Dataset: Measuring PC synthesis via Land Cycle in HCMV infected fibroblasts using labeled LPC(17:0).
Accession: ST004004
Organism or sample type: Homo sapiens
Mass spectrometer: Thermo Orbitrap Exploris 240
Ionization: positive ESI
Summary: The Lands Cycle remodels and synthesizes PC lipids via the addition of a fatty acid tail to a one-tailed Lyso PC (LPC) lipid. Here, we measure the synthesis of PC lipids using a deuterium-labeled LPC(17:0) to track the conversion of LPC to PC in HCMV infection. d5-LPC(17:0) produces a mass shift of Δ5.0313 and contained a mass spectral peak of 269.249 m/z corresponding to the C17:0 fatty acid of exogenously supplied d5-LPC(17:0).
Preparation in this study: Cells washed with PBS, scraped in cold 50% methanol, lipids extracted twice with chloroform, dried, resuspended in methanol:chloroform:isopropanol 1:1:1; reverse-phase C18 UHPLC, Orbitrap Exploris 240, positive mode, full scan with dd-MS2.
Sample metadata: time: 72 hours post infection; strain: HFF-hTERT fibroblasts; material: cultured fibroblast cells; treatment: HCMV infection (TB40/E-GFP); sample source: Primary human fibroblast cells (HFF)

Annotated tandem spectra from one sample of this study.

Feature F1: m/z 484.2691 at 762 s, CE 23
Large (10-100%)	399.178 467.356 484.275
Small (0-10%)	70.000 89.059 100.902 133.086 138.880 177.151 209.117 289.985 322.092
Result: Unassigned.

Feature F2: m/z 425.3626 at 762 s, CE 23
Large (10-100%)	425.362 [C26H49O4+ precursor]
Small (0-10%)	57.070 [C4H9+] 71.086 [C5H11+] 81.070 [C6H9+] 85.101 [C6H13+] 95.086 [C7H11+] 99.081 [C6H11O+] 109.101 [C8H13+] 127.112 [C8H15O+] 137.086 137.132 [C10H17+] 155.143 [C10H19O+] 183.175 [C12H23O+] 202.066 270.128 298.816
Result: The ion is C26H49O4+. Possibly formed in the source.

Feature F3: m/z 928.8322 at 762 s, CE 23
Large (10-100%)	327.290 [C20H39O3+] 577.519 [C37H69O4+] 579.535 [C37H71O4+] 591.535 [C38H71O4+] 601.518 [C39H69O4+] 603.533 [C39H71O4+] 605.549 [C39H73O4+] 615.533 [C40H71O4+] 617.552 [C40H73O4+] 619.566 [C40H75O4+] 627.535 [C41H71O4+] 629.549 [C41H73O4+] 629.606 [C39H81O5+] 631.568 641.550 [C42H73O4+] 643.565 [C42H75O4+] 655.565 [C43H75O4+] 928.832 [C59H110NO6+ precursor]
Small (0-10%)	204.798 237.097 289.253 [C20H33O+] 299.274 317.284 [C22H37O+] 339.292 434.992 599.506 781.180
Result: triacylglycerol; TG 56:4; C59H106O6; [M+NH4]+.

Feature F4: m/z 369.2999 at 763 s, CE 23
Large (10-100%)	57.070 [C4H9+] 127.112 [C8H15O+] 369.300 [C22H41O4+ precursor]
Small (0-10%)	67.054 [C5H7+] 71.086 [C5H11+] 81.070 [C6H9+] 99.080 [C6H11O+] 109.101 [C8H13+] 125.132 137.133 147.117 [C11H15+] 147.994 155.143 [C10H19O+] 161.133 [C12H17+] 179.179 185.017 203.180 225.185 [C14H25O2+] 256.715 273.258 [C20H33+ (loss of C2H8O4)]
Result: The ion is C22H41O4+. Likely class: Fatty Acyls. Possibly formed in the source.

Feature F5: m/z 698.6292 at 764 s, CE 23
Large (10-100%)	102.128 221.084 239.095 258.827 295.104 369.122 397.331 [C24H45O4+] 425.364 [C26H49O4+] 481.423 509.456 [C32H61O4+] 537.486 [C34H65O4+]
Result: The ion is C42H84NO6+.

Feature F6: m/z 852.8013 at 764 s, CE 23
Large (10-100%)	551.502 [C35H67O4+] 552.507 565.519 [C36H69O4+] 566.522 579.534 [C37H71O4+] 580.538
Small (0-10%)	111.982 122.002 257.293 321.039 379.820 472.265 563.541 [C37H71O3+] 588.922 688.449 849.348
Result: triacylglycerol; TG 50:0; C53H102O6; [M+NH4]+.

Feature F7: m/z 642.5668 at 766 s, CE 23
Large (10-100%)	102.128 191.107 [C12H15O2+] 202.066 270.723 279.934 342.279 [C23H36NO+] 369.300 [C22H41O4+] 397.332 [C24H45O4+] 425.362 [C26H49O4+] 442.957 453.393 [C28H53O4+] 481.426 [C30H57O4+] 511.242 585.219
Result: The ion is C38H76NO6+. Likely class: Glycerolipids.

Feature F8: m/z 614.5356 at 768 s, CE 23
Large (10-100%)	133.086 137.009 170.134 177.112 357.067 397.332 [C24H45O4+] 425.362 [C26H49O4+] 453.395 [C28H53O4+]
Small (0-10%)	73.882
Result: C36H72NO6+; most likely C36H68O6 as [M+NH4]+. No structure assigned. Likely class: Glycerolipids.

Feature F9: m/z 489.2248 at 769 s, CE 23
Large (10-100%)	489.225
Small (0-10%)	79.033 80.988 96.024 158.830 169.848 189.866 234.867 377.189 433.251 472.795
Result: Not annotated.

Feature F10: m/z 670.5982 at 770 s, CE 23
Large (10-100%)	74.077 102.128 138.918 203.071 228.248 283.232 369.300 [C22H41O4+] 406.288 425.363 [C26H49O4+] 453.394 [C28H53O4+] 481.426 [C30H57O4+] 509.456 [C32H61O4+] 648.391
Result: The ion is C40H80NO6+. Likely class: Glycerolipids.

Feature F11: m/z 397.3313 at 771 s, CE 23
Large (10-100%)	127.112 [C8H15O+] 155.143 [C10H19O+] 397.331 [C24H45O4+ precursor]
Small (0-10%)	57.070 [C4H9+] 71.086 [C5H11+] 81.070 [C6H9+] 85.101 [C6H13+] 95.085 [C7H11+] 99.080 [C6H11O+] 109.101 [C8H13+] 137.132 [C10H17+] 145.123 [C8H17O2+] 225.185 [C14H25O2+] 229.234 274.775 379.338
Result: The ion is C24H45O4+. Likely class: Fatty Acyls. Possibly formed in the source.

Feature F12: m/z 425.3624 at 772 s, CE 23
Large (10-100%)	81.070 [C6H9+] 425.362 [C26H49O4+ precursor]
Small (0-10%)	57.070 [C4H9+] 63.938 71.085 [C5H11+] 83.086 [C6H11+] 85.101 [C6H13+] 95.086 [C7H11+] 99.080 [C6H11O+] 127.112 [C8H15O+] 133.857 155.143 [C10H19O+] 183.174 [C12H23O+] 272.061 288.888
Result: The ion is C26H49O4+. Possibly formed in the source.
